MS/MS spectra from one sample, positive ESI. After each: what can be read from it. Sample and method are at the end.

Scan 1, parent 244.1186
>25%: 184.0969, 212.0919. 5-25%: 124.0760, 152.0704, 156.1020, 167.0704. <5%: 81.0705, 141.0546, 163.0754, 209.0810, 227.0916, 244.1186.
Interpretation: Likely formula C11H17NO5 ([M+H]+, ion C11H18NO5+). Retention time: 209 s.
Peaks:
  m/z 244.1186 C11H18NO5+ precursor
  m/z 227.0916 C11H15O5+
  m/z 212.0919 C10H14NO4+
  m/z 184.0969 C9H14NO3+
  m/z 167.0704 C9H11O3+
  m/z 156.1020 C8H14NO2+
  m/z 152.0704 C8H10NO2+
  m/z 124.0760 C7H10NO+

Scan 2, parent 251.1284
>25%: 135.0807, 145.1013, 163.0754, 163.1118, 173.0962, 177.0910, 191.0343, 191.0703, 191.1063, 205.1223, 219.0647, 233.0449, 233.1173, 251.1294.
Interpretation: Composition C14H19O4+; not identified further. Retention time: 210 s.
Peaks:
  m/z 251.1294 C14H19O4+ precursor
  m/z 233.1173 C14H17O3+
  m/z 205.1223 C13H17O2+
  m/z 191.0703 C11H11O3+
  m/z 177.0910 C11H13O2+
  m/z 173.0962 C12H13O+
  m/z 163.1118 C11H15O+
  m/z 163.0754 C10H11O2+
  m/z 145.1013 C11H13+
  m/z 135.0807 C9H11O+

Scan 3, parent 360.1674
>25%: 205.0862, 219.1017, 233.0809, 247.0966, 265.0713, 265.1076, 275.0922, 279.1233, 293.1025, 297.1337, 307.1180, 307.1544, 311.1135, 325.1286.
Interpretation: Likely formula C16H22O8 ([M+NH4]+, ion C16H26NO8+). Retention time: 211 s.
Peaks:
  m/z 325.1286 C16H21O7+
  m/z 311.1135 C15H19O7+
  m/z 307.1180 C16H19O6+
  m/z 297.1337 C15H21O6+
  m/z 293.1025 C15H17O6+
  m/z 279.1233 C15H19O5+
  m/z 275.0922 C15H15O5+
  m/z 265.1076 C14H17O5+
  m/z 265.0713 C13H13O6+
  m/z 247.0966 C14H15O4+
  m/z 233.0809 C13H13O4+
  m/z 219.1017 C13H15O3+

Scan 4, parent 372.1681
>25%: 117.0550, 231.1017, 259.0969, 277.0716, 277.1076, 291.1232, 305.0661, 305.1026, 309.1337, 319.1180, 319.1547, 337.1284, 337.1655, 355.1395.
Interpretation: Likely formula C17H22O8 ([M+NH4]+, ion C17H26NO8+). Retention time: 212 s.
Peaks:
  m/z 355.1395 C17H23O8+
  m/z 337.1284 C17H21O7+
  m/z 319.1180 C17H19O6+
  m/z 309.1337 C16H21O6+
  m/z 305.1026 C16H17O6+
  m/z 291.1232 C16H19O5+
  m/z 277.1076 C15H17O5+
  m/z 277.0716 C14H13O6+
  m/z 259.0969 C15H15O4+
  m/z 231.1017 C14H15O3+
  m/z 117.0550 C5H9O3+

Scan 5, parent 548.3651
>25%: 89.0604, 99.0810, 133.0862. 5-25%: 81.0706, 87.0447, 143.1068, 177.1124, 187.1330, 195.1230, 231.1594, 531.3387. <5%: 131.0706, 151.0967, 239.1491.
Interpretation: Likely formula C24H50O12 ([M+NH4]+, ion C24H54NO12+). Retention time: 212 s.
Peaks:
  m/z 531.3387 C24H51O12+
  m/z 239.1491 C10H23O6+
  m/z 231.1594 C12H23O4+
  m/z 195.1230 C8H19O5+
  m/z 187.1330 C10H19O3+
  m/z 177.1124 C8H17O4+
  m/z 151.0967 C6H15O4+
  m/z 143.1068 C8H15O2+
  m/z 133.0862 C6H13O3+
  m/z 99.0810 C6H11O+
  m/z 89.0604 C4H9O2+
  m/z 87.0447 C4H7O2+
  m/z 81.0706 C6H9+

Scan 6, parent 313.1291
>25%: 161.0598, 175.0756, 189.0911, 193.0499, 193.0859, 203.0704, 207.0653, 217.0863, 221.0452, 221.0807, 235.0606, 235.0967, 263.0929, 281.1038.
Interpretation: Likely formula C15H20O7 ([M+H]+, ion C15H21O7+). Retention time: 214 s.
Peaks:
  m/z 281.1038 C14H17O6+
  m/z 263.0929 C14H15O5+
  m/z 235.0967 C13H15O4+
  m/z 235.0606 C12H11O5+
  m/z 221.0807 C12H13O4+
  m/z 217.0863 C13H13O3+
  m/z 207.0653 C11H11O4+
  m/z 203.0704 C12H11O3+
  m/z 193.0859 C11H13O3+
  m/z 193.0499 C10H9O4+
  m/z 189.0911 C12H13O2+
  m/z 175.0756 C11H11O2+
  m/z 161.0598 C10H9O2+

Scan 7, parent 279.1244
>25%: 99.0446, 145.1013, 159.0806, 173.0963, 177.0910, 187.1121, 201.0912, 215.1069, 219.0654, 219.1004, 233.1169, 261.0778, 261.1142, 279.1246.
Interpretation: Composition C15H19O5+; not identified further. Retention time: 215 s.
Peaks:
  m/z 279.1246 C15H19O5+ precursor
  m/z 261.1142 C15H17O4+
  m/z 219.0654 C12H11O4+
  m/z 215.1069 C14H15O2+
  m/z 201.0912 C13H13O2+
  m/z 187.1121 C13H15O+
  m/z 177.0910 C11H13O2+
  m/z 173.0963 C12H13O+
  m/z 159.0806 C11H11O+
  m/z 145.1013 C11H13+
  m/z 99.0446 C5H7O2+

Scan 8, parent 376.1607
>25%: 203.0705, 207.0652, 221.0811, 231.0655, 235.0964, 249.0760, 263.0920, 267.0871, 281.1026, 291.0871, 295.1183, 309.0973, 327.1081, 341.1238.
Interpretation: Likely formula C16H22O9 ([M+NH4]+, ion C16H26NO9+). Retention time: 216 s.
Peaks:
  m/z 341.1238 C16H21O8+
  m/z 327.1081 C15H19O8+
  m/z 309.0973 C15H17O7+
  m/z 295.1183 C15H19O6+
  m/z 291.0871 C15H15O6+
  m/z 281.1026 C14H17O6+
  m/z 267.0871 C13H15O6+
  m/z 263.0920 C14H15O5+
  m/z 249.0760 C13H13O5+
  m/z 235.0964 C13H15O4+
  m/z 231.0655 C13H11O4+
  m/z 203.0705 C12H11O3+

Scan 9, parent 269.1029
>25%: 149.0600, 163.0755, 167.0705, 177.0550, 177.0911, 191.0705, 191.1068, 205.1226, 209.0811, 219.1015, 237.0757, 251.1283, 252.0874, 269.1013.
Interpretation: Composition C13H17O6+; not identified further. Retention time: 217 s.
Peaks:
  m/z 269.1013 C13H17O6+ precursor
  m/z 237.0757 C12H13O5+
  m/z 209.0811 C11H13O4+
  m/z 191.1068 C12H15O2+
  m/z 191.0705 C11H11O3+
  m/z 177.0911 C11H13O2+
  m/z 177.0550 C10H9O3+
  m/z 167.0705 C9H11O3+
  m/z 163.0755 C10H11O2+
  m/z 149.0600 C9H9O2+

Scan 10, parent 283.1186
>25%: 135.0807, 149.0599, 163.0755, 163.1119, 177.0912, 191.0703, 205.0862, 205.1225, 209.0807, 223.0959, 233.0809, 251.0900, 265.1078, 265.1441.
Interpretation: Composition C14H19O6+; not identified further. Retention time: 217 s.
Peaks:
  m/z 265.1078 C14H17O5+
  m/z 233.0809 C13H13O4+
  m/z 209.0807 C11H13O4+
  m/z 205.1225 C13H17O2+
  m/z 205.0862 C12H13O3+
  m/z 191.0703 C11H11O3+
  m/z 177.0912 C11H13O2+
  m/z 163.1119 C11H15O+
  m/z 163.0755 C10H11O2+
  m/z 149.0599 C9H9O2+
  m/z 135.0807 C9H11O+

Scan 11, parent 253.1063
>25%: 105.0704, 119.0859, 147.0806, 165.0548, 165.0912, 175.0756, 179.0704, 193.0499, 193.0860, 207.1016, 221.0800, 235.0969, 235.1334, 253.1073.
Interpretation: Composition C13H17O5+; not identified further. Retention time: 218 s.
Peaks:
  m/z 253.1073 C13H17O5+ precursor
  m/z 235.0969 C13H15O4+
  m/z 207.1016 C12H15O3+
  m/z 193.0860 C11H13O3+
  m/z 193.0499 C10H9O4+
  m/z 179.0704 C10H11O3+
  m/z 175.0756 C11H11O2+
  m/z 165.0912 C10H13O2+
  m/z 165.0548 C9H9O3+
  m/z 147.0806 C10H11O+
  m/z 119.0859 C9H11+
  m/z 105.0704 C8H9+

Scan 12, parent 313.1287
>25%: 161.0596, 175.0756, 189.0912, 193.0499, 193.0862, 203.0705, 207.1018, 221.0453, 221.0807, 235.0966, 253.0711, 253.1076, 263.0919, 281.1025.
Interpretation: Composition C15H21O7+; not identified further. Retention time: 220 s.
Peaks:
  m/z 281.1025 C14H17O6+
  m/z 263.0919 C14H15O5+
  m/z 253.1076 C13H17O5+
  m/z 253.0711 C12H13O6+
  m/z 235.0966 C13H15O4+
  m/z 221.0807 C12H13O4+
  m/z 207.1018 C12H15O3+
  m/z 203.0705 C12H11O3+
  m/z 193.0862 C11H13O3+
  m/z 193.0499 C10H9O4+
  m/z 189.0912 C12H13O2+
  m/z 175.0756 C11H11O2+
  m/z 161.0596 C10H9O2+

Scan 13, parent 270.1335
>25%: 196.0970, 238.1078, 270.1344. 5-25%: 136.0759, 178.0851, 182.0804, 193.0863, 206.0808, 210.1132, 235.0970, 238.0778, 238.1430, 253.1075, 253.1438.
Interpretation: Composition C13H20NO5+; not identified further. Retention time: 220 s.
Peaks:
  m/z 270.1344 C13H20NO5+ precursor
  m/z 253.1075 C13H17O5+
  m/z 238.1078 C12H16NO4+
  m/z 235.0970 C13H15O4+
  m/z 210.1132 C11H16NO3+
  m/z 196.0970 C10H14NO3+
  m/z 193.0863 C11H13O3+
  m/z 136.0759 C8H10NO+

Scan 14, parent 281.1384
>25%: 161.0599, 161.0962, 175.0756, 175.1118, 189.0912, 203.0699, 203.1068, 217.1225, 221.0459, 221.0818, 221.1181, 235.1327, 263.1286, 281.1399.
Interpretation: Composition C15H21O5+; not identified further. Retention time: 220 s.
Peaks:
  m/z 281.1399 C15H21O5+ precursor
  m/z 263.1286 C15H19O4+
  m/z 235.1327 C14H19O3+
  m/z 221.1181 C13H17O3+
  m/z 221.0818 C12H13O4+
  m/z 217.1225 C14H17O2+
  m/z 203.1068 C13H15O2+
  m/z 189.0912 C12H13O2+
  m/z 175.1118 C12H15O+
  m/z 175.0756 C11H11O2+
  m/z 161.0962 C11H13O+
  m/z 161.0599 C10H9O2+

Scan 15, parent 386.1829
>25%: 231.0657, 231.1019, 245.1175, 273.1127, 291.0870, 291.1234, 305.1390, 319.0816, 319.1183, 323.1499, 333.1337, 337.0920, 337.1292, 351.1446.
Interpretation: Likely formula C18H24O8 ([M+NH4]+, ion C18H28NO8+). Retention time: 221 s.
Peaks:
  m/z 351.1446 C18H23O7+
  m/z 337.1292 C17H21O7+
  m/z 333.1337 C18H21O6+
  m/z 323.1499 C17H23O6+
  m/z 319.1183 C17H19O6+
  m/z 305.1390 C17H21O5+
  m/z 291.1234 C16H19O5+
  m/z 291.0870 C15H15O6+
  m/z 273.1127 C16H17O4+
  m/z 245.1175 C15H17O3+

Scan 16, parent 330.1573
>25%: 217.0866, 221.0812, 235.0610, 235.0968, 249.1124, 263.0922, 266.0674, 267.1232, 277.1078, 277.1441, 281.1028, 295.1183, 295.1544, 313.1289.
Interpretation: Composition C15H24NO7+; not identified further. Retention time: 221 s.
Peaks:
  m/z 313.1289 C15H21O7+
  m/z 295.1183 C15H19O6+
  m/z 281.1028 C14H17O6+
  m/z 277.1078 C15H17O5+
  m/z 267.1232 C14H19O5+
  m/z 263.0922 C14H15O5+
  m/z 249.1124 C14H17O4+
  m/z 235.0968 C13H15O4+
  m/z 235.0610 C12H11O5+
  m/z 221.0812 C12H13O4+
  m/z 217.0866 C13H13O3+

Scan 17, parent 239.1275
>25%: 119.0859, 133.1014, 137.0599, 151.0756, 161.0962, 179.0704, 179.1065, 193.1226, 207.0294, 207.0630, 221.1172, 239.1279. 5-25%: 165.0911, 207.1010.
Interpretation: Composition C13H19O4+; not identified further. Retention time: 222 s.
Peaks:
  m/z 239.1279 C13H19O4+ precursor
  m/z 221.1172 C13H17O3+
  m/z 193.1226 C12H17O2+
  m/z 179.0704 C10H11O3+
  m/z 165.0911 C10H13O2+
  m/z 161.0962 C11H13O+
  m/z 151.0756 C9H11O2+
  m/z 137.0599 C8H9O2+
  m/z 133.1014 C10H13+
  m/z 119.0859 C9H11+

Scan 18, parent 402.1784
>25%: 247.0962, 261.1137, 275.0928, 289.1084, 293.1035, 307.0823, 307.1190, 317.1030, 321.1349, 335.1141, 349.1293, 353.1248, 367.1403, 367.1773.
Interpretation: Likely formula C18H24O9 ([M+NH4]+, ion C18H28NO9+). Retention time: 223 s.
Peaks:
  m/z 367.1403 C18H23O8+
  m/z 353.1248 C17H21O8+
  m/z 349.1293 C18H21O7+
  m/z 335.1141 C17H19O7+
  m/z 321.1349 C17H21O6+
  m/z 317.1030 C17H17O6+
  m/z 307.1190 C16H19O6+
  m/z 307.0823 C15H15O7+
  m/z 293.1035 C15H17O6+
  m/z 289.1084 C16H17O5+
  m/z 275.0928 C15H15O5+
  m/z 261.1137 C15H17O4+

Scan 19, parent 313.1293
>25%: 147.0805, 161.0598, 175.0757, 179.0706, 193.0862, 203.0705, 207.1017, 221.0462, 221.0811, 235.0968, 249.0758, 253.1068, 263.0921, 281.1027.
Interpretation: Likely formula C15H20O7 ([M+H]+, ion C15H21O7+). Retention time: 225 s.
Peaks:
  m/z 281.1027 C14H17O6+
  m/z 263.0921 C14H15O5+
  m/z 253.1068 C13H17O5+
  m/z 249.0758 C13H13O5+
  m/z 235.0968 C13H15O4+
  m/z 221.0811 C12H13O4+
  m/z 207.1017 C12H15O3+
  m/z 203.0705 C12H11O3+
  m/z 193.0862 C11H13O3+
  m/z 179.0706 C10H11O3+
  m/z 175.0757 C11H11O2+
  m/z 161.0598 C10H9O2+
  m/z 147.0805 C10H11O+

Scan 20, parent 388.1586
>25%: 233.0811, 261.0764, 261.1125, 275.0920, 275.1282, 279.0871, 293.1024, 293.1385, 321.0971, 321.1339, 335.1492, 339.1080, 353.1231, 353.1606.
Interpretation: Likely formula C17H22O9 ([M+NH4]+, ion C17H26NO9+). Class: Prenol lipids. Retention time: 227 s.
Peaks:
  m/z 353.1231 C17H21O8+
  m/z 339.1080 C16H19O8+
  m/z 321.0971 C16H17O7+
  m/z 293.1385 C16H21O5+
  m/z 293.1024 C15H17O6+
  m/z 279.0871 C14H15O6+
  m/z 275.1282 C16H19O4+
  m/z 275.0920 C15H15O5+
  m/z 261.1125 C15H17O4+
  m/z 261.0764 C14H13O5+

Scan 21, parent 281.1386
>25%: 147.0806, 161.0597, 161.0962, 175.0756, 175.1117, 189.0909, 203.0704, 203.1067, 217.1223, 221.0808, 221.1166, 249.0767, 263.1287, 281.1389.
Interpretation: Composition C15H21O5+; not identified further. Retention time: 228 s.
Peaks:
  m/z 281.1389 C15H21O5+ precursor
  m/z 263.1287 C15H19O4+
  m/z 221.0808 C12H13O4+
  m/z 217.1223 C14H17O2+
  m/z 203.1067 C13H15O2+
  m/z 203.0704 C12H11O3+
  m/z 189.0909 C12H13O2+
  m/z 175.1117 C12H15O+
  m/z 175.0756 C11H11O2+
  m/z 161.0962 C11H13O+
  m/z 161.0597 C10H9O2+
  m/z 147.0806 C10H11O+

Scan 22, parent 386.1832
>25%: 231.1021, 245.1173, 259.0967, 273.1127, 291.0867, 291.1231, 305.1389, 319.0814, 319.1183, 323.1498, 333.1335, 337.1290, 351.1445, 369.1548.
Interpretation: Likely formula C18H24O8 ([M+NH4]+, ion C18H28NO8+). Retention time: 229 s.
Peaks:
  m/z 369.1548 C18H25O8+
  m/z 351.1445 C18H23O7+
  m/z 337.1290 C17H21O7+
  m/z 333.1335 C18H21O6+
  m/z 323.1498 C17H23O6+
  m/z 319.1183 C17H19O6+
  m/z 305.1389 C17H21O5+
  m/z 291.1231 C16H19O5+
  m/z 291.0867 C15H15O6+
  m/z 273.1127 C16H17O4+
  m/z 259.0967 C15H15O4+
  m/z 245.1173 C15H17O3+

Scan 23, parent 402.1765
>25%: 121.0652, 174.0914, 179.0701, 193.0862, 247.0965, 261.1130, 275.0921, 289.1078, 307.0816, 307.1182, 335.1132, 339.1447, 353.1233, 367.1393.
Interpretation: Composition C18H28NO9+; not identified further. Retention time: 229 s.
Peaks:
  m/z 367.1393 C18H23O8+
  m/z 353.1233 C17H21O8+
  m/z 339.1447 C17H23O7+
  m/z 335.1132 C17H19O7+
  m/z 307.1182 C16H19O6+
  m/z 307.0816 C15H15O7+
  m/z 289.1078 C16H17O5+
  m/z 275.0921 C15H15O5+
  m/z 261.1130 C15H17O4+
  m/z 193.0862 C11H13O3+
  m/z 179.0701 C10H11O3+
  m/z 174.0914 C11H12NO+
  m/z 121.0652 C8H9O+

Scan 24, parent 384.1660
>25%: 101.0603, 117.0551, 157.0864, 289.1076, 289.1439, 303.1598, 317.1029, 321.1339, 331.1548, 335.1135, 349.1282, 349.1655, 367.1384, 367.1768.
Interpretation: Likely formula C18H22O8 ([M+NH4]+, ion C18H26NO8+). Retention time: 230 s.
Peaks:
  m/z 349.1282 C18H21O7+
  m/z 335.1135 C17H19O7+
  m/z 321.1339 C17H21O6+
  m/z 317.1029 C17H17O6+
  m/z 289.1439 C17H21O4+
  m/z 289.1076 C16H17O5+
  m/z 157.0864 C8H13O3+
  m/z 117.0551 C5H9O3+
  m/z 101.0603 C5H9O2+

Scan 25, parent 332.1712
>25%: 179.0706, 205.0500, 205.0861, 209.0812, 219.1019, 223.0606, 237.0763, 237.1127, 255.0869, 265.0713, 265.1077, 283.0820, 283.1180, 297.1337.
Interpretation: Likely formula C15H22O7 ([M+NH4]+, ion C15H26NO7+). Retention time: 230 s.
Peaks:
  m/z 297.1337 C15H21O6+
  m/z 283.1180 C14H19O6+
  m/z 265.1077 C14H17O5+
  m/z 255.0869 C12H15O6+
  m/z 237.1127 C13H17O4+
  m/z 237.0763 C12H13O5+
  m/z 219.1019 C13H15O3+
  m/z 205.0861 C12H13O3+
  m/z 179.0706 C10H11O3+

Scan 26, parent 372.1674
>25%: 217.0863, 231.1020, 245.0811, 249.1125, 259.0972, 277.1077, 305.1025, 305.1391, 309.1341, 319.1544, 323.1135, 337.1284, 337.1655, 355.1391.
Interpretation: Likely formula C17H22O8 ([M+NH4]+, ion C17H26NO8+). Retention time: 232 s.
Peaks:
  m/z 355.1391 C17H23O8+
  m/z 337.1284 C17H21O7+
  m/z 323.1135 C16H19O7+
  m/z 309.1341 C16H21O6+
  m/z 305.1025 C16H17O6+
  m/z 277.1077 C15H17O5+
  m/z 259.0972 C15H15O4+
  m/z 249.1125 C14H17O4+
  m/z 245.0811 C14H13O4+
  m/z 231.1020 C14H15O3+

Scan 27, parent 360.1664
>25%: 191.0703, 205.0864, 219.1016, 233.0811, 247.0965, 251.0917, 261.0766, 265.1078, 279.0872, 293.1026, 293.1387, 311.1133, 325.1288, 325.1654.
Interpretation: Likely formula C16H22O8 ([M+NH4]+, ion C16H26NO8+). Retention time: 233 s.
Peaks:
  m/z 325.1288 C16H21O7+
  m/z 311.1133 C15H19O7+
  m/z 293.1026 C15H17O6+
  m/z 279.0872 C14H15O6+
  m/z 265.1078 C14H17O5+
  m/z 261.0766 C14H13O5+
  m/z 251.0917 C13H15O5+
  m/z 247.0965 C14H15O4+
  m/z 233.0811 C13H13O4+
  m/z 219.1016 C13H15O3+
  m/z 191.0703 C11H11O3+

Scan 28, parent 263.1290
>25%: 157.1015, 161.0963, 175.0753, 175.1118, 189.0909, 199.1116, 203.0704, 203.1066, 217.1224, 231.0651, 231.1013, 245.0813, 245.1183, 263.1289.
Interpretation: Composition C15H19O4+; not identified further. Retention time: 233 s.
Peaks:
  m/z 263.1289 C15H19O4+ precursor
  m/z 245.1183 C15H17O3+
  m/z 217.1224 C14H17O2+
  m/z 203.1066 C13H15O2+
  m/z 203.0704 C12H11O3+
  m/z 199.1116 C14H15O+
  m/z 189.0909 C12H13O2+
  m/z 175.1118 C12H15O+
  m/z 175.0753 C11H11O2+
  m/z 161.0963 C11H13O+
  m/z 157.1015 C12H13+

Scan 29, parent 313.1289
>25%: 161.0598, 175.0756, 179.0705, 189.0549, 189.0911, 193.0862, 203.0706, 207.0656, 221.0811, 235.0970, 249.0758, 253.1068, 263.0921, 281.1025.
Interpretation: Likely formula C15H20O7 ([M+H]+, ion C15H21O7+). Retention time: 233 s.
Peaks:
  m/z 281.1025 C14H17O6+
  m/z 263.0921 C14H15O5+
  m/z 249.0758 C13H13O5+
  m/z 235.0970 C13H15O4+
  m/z 221.0811 C12H13O4+
  m/z 207.0656 C11H11O4+
  m/z 203.0706 C12H11O3+
  m/z 193.0862 C11H13O3+
  m/z 189.0911 C12H13O2+
  m/z 179.0705 C10H11O3+
  m/z 175.0756 C11H11O2+
  m/z 161.0598 C10H9O2+

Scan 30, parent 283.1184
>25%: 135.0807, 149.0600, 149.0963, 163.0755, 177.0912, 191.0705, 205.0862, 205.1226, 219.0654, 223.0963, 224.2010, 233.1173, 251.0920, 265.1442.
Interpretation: Composition C14H19O6+; not identified further. Retention time: 234 s.
Peaks:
  m/z 251.0920 C13H15O5+
  m/z 223.0963 C12H15O4+
  m/z 219.0654 C12H11O4+
  m/z 205.1226 C13H17O2+
  m/z 205.0862 C12H13O3+
  m/z 191.0705 C11H11O3+
  m/z 177.0912 C11H13O2+
  m/z 163.0755 C10H11O2+
  m/z 149.0963 C10H13O+
  m/z 149.0600 C9H9O2+
  m/z 135.0807 C9H11O+

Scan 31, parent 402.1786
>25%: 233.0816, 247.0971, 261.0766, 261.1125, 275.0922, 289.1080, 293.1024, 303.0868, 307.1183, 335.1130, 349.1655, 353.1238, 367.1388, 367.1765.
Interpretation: Likely formula C18H24O9 ([M+NH4]+, ion C18H28NO9+). Retention time: 234 s.
Peaks:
  m/z 367.1388 C18H23O8+
  m/z 353.1238 C17H21O8+
  m/z 335.1130 C17H19O7+
  m/z 307.1183 C16H19O6+
  m/z 303.0868 C16H15O6+
  m/z 293.1024 C15H17O6+
  m/z 289.1080 C16H17O5+
  m/z 275.0922 C15H15O5+
  m/z 261.1125 C15H17O4+

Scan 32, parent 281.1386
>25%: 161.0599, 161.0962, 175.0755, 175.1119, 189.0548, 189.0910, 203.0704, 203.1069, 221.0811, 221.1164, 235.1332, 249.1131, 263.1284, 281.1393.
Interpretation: Composition C15H21O5+; not identified further. Retention time: 234 s.
Peaks:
  m/z 281.1393 C15H21O5+ precursor
  m/z 263.1284 C15H19O4+
  m/z 249.1131 C14H17O4+
  m/z 235.1332 C14H19O3+
  m/z 221.0811 C12H13O4+
  m/z 203.1069 C13H15O2+
  m/z 203.0704 C12H11O3+
  m/z 189.0910 C12H13O2+
  m/z 175.1119 C12H15O+
  m/z 175.0755 C11H11O2+
  m/z 161.0962 C11H13O+
  m/z 161.0599 C10H9O2+

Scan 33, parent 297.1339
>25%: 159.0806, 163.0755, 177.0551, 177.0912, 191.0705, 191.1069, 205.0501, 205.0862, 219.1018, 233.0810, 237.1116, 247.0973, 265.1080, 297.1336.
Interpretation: Composition C15H21O6+; not identified further. Retention time: 237 s.
Peaks:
  m/z 297.1336 C15H21O6+ precursor
  m/z 265.1080 C14H17O5+
  m/z 247.0973 C14H15O4+
  m/z 233.0810 C13H13O4+
  m/z 219.1018 C13H15O3+
  m/z 205.0862 C12H13O3+
  m/z 191.1069 C12H15O2+
  m/z 191.0705 C11H11O3+
  m/z 177.0912 C11H13O2+
  m/z 177.0551 C10H9O3+
  m/z 163.0755 C10H11O2+
  m/z 159.0806 C11H11O+

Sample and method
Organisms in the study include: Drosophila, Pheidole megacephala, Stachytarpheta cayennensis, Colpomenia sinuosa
Mass spectrometer: Q Exactive
Preparation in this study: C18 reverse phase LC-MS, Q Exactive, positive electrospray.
Sample: extract: methanol (100%); material: seawater dissolved organic matter; method: C18 reverse phase, positive mode, Q Exactive; latitude and longitude as deposited: 21.64 N, 158.06 W
Project: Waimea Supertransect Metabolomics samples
